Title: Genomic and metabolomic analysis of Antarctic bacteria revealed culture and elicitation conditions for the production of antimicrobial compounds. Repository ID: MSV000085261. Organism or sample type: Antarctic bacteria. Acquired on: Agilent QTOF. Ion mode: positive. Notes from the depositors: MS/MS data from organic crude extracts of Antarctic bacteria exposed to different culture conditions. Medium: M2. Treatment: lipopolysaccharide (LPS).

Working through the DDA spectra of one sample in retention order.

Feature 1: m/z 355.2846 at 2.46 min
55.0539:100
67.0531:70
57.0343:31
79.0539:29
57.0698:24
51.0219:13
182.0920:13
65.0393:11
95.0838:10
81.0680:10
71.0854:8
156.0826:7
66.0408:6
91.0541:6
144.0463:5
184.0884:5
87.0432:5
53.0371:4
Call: The ion is C21H39O4+. Estimated probability 1.00.
Peaks:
95.0838 C7H11+
91.0541 C7H7+
87.0432 C4H7O2+
81.0680 C6H9+
79.0539 C6H7+
71.0854 C5H11+
67.0531 C5H7+
65.0393 C5H5+
57.0698 C4H9+
57.0343 C3H5O+
55.0539 C4H7+
53.0371 C4H5+
51.0219 C4H3+

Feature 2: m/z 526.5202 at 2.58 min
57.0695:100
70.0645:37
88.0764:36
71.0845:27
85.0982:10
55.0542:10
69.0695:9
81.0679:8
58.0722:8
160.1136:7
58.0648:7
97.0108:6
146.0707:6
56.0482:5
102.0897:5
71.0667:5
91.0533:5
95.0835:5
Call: The ion is C33H68NO3+. Estimated probability 0.96.
Peaks:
91.0533 C7H7+
71.0845 C5H11+
69.0695 C5H9+
57.0695 C4H9+
55.0542 C4H7+

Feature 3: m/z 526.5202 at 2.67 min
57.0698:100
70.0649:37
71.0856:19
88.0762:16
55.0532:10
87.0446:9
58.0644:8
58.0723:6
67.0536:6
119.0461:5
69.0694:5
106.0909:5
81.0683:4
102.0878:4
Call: The ion is C33H68NO3+. Estimated probability 0.96.
Peaks:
87.0446 C4H7O2+
81.0683 C6H9+
71.0856 C5H11+
69.0694 C5H9+
67.0536 C5H7+
57.0698 C4H9+
55.0532 C4H7+

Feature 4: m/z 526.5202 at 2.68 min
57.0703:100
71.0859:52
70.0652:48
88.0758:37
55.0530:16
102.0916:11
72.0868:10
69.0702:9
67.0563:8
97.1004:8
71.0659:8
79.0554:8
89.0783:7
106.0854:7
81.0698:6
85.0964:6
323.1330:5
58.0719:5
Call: The ion is C33H68NO3+. Estimated probability 0.96.
Peaks:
97.1004 C7H13+
81.0698 C6H9+
79.0554 C6H7+
71.0859 C5H11+
69.0702 C5H9+
57.0703 C4H9+
55.0530 C4H7+

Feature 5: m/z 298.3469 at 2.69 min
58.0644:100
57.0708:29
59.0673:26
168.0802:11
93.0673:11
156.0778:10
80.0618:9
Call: The ion is C20H44N+. Estimated probability 0.91.
Peaks:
58.0644 C3H8N+
57.0708 C4H9+

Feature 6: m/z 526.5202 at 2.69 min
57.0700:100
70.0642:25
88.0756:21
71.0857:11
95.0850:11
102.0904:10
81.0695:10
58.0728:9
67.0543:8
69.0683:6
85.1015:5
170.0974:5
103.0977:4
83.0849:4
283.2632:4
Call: The ion is C33H68NO3+. Estimated probability 0.96.
Peaks:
283.2632 C18H35O2+
95.0850 C7H11+
85.1015 C6H13+
83.0849 C6H11+
81.0695 C6H9+
71.0857 C5H11+
69.0683 C5H9+
67.0543 C5H7+
57.0700 C4H9+

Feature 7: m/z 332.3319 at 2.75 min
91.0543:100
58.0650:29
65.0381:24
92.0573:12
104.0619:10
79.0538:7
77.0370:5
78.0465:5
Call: [M]+ of C23H42N: Benzyl-dimethyl-tetradecylammonium, CCCCCCCCCCCCCC[N+](C)(C)Cc1ccccc1, or an isomer much like it. Class: Benzene and substituted derivatives. Estimated probability 0.92.
Ranked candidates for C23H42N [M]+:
Benzyl-dimethyl-tetradecylammonium, CCCCCCCCCCCCCC[N+](C)(C)Cc1ccccc1: 0.92
something else: 0.08
Peaks:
91.0543 C7H7+
79.0538 C6H7+
77.0370 C6H5+
65.0381 C5H5+
58.0650 C3H8N+

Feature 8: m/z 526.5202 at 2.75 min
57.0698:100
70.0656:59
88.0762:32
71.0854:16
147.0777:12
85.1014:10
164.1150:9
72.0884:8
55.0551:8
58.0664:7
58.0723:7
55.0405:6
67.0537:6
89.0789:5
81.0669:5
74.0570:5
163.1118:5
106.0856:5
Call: The ion is C33H68NO3+. Estimated probability 0.96.
Peaks:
163.1118 C11H15O+
85.1014 C6H13+
71.0854 C5H11+
67.0537 C5H7+
57.0698 C4H9+
55.0551 C4H7+
